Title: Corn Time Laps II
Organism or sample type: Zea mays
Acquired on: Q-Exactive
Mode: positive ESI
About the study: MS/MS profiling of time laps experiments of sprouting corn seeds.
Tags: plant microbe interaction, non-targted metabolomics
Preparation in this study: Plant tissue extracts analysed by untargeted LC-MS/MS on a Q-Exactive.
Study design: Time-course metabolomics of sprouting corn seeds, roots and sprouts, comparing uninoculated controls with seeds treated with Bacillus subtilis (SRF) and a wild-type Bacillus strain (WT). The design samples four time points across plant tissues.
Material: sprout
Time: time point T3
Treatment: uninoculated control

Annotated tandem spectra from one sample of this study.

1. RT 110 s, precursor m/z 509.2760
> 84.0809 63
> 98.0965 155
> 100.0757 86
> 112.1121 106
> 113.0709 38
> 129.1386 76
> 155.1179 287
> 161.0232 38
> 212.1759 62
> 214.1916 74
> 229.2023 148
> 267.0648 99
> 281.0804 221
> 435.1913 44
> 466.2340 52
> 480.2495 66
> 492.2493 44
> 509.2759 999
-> Fragment formulas: 281.0804 C17H13O4+, 229.2023 C11H25N4O+, 155.1179 C8H15N2O+, 98.0965 C6H12N+. Likely formula C28H36N4O5 ([M+H]+, ion C28H37N4O5+).

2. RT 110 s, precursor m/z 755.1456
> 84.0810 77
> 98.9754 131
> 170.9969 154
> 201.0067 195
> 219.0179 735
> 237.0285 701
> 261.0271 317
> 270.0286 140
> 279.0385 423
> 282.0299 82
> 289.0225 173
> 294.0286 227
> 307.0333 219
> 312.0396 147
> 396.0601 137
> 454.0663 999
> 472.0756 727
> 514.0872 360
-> No annotation.

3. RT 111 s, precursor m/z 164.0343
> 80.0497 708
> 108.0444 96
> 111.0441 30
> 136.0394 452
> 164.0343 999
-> Peaks explained: 136.0394 C7H6NO2+, 80.0497 C5H6N+. Composition C8H6NO3+; not identified further.

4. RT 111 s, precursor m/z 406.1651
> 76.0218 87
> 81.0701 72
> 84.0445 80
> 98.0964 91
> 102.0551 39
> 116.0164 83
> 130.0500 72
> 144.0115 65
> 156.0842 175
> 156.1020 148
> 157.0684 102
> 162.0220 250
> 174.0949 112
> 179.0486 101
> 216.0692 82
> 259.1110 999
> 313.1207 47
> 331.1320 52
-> Fragments: 259.1110 C11H19N2O3S+, 162.0220 C5H8NO3S+. Likely formula C16H27N3O7S ([M+H]+, ion C16H28N3O7S+). Class: Carboxylic acids and derivatives.
Chance of each structure for C16H27N3O7S [M+H]+: CCCC(CC=O)SCC(NC(=O)CCC(N)C(=O)O)C(=O)NCC(=O)O: 0.37 | other: 0.63

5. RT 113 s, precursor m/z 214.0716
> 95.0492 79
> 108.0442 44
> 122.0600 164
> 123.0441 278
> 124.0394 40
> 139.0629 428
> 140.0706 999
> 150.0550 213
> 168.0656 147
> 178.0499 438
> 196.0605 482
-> Peaks explained: 196.0605 C9H10NO4+, 178.0499 C9H8NO3+, 140.0706 C7H10NO2+. Likely formula C9H11NO5 ([M+H]+, ion C9H12NO5+).

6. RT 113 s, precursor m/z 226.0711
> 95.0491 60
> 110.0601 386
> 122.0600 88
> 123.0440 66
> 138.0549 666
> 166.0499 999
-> Fragments: 166.0499 C8H8NO3+, 138.0549 C7H8NO2+, 110.0601 C6H8NO+. Composition C10H12NO5+; not identified further.

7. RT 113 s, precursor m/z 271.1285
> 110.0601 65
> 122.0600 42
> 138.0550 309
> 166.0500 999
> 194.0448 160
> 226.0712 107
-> Peaks explained: 194.0448 C9H8NO4+, 166.0500 C8H8NO3+, 138.0550 C7H8NO2+. Ion formula probably C12H19N2O5+.
Chance of each structure for C12H15NO5 [M+NH4]+: CCOC1Oc2cc(OC)ccc2N(OC)C1=O (in silico): 0.11 | other: 0.89

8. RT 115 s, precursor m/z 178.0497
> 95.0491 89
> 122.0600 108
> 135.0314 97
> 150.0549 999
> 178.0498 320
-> Composition C9H8NO3+; not identified further.

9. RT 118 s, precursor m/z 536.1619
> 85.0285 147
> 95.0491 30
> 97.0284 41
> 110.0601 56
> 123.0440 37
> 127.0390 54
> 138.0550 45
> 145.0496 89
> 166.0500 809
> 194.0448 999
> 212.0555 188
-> Main product ions: 212.0555 C9H10NO5+, 194.0448 C9H8NO4+, 166.0500 C8H8NO3+, 145.0496 C6H9O4+, 110.0601 C6H8NO+, 85.0285 C4H5O2+. Composition C21H30NO15+; not identified further. Class: Benzoxazines.

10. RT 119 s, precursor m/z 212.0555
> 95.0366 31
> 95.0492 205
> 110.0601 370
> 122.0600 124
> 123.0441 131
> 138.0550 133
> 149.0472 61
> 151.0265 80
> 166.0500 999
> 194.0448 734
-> Fragment formulas: 194.0448 C9H8NO4+, 166.0500 C8H8NO3+. Composition C9H10NO5+; not identified further. Class: Benzoxazines.

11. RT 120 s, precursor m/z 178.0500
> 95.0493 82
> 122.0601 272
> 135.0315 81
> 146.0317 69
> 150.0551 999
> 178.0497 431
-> Composition C9H8NO3+; not identified further. May be an in-source fragment.

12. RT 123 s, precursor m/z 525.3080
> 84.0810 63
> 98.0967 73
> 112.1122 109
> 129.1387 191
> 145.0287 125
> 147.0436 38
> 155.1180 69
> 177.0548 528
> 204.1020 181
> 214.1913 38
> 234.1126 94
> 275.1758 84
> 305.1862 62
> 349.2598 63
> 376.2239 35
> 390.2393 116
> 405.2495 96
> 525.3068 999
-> Peaks explained: 204.1020 C12H14NO2+, 177.0548 C10H9O3+, 129.1387 C7H17N2+. Likely formula C29H40N4O5 ([M+H]+, ion C29H41N4O5+).
Chance of each structure for C29H40N4O5 [M+H]+: COc1cc(C=CC(=O)N(CCCNCCCCNCCCN)C(=O)C=Cc2ccc(O)cc2)ccc1O: 0.16 | COc1cc(C=CC(=O)N2CCCCNCCCNC(c3ccc(O)cc3)CC(=O)NCCC2)ccc1O (in silico): 0.09 | other: 0.75
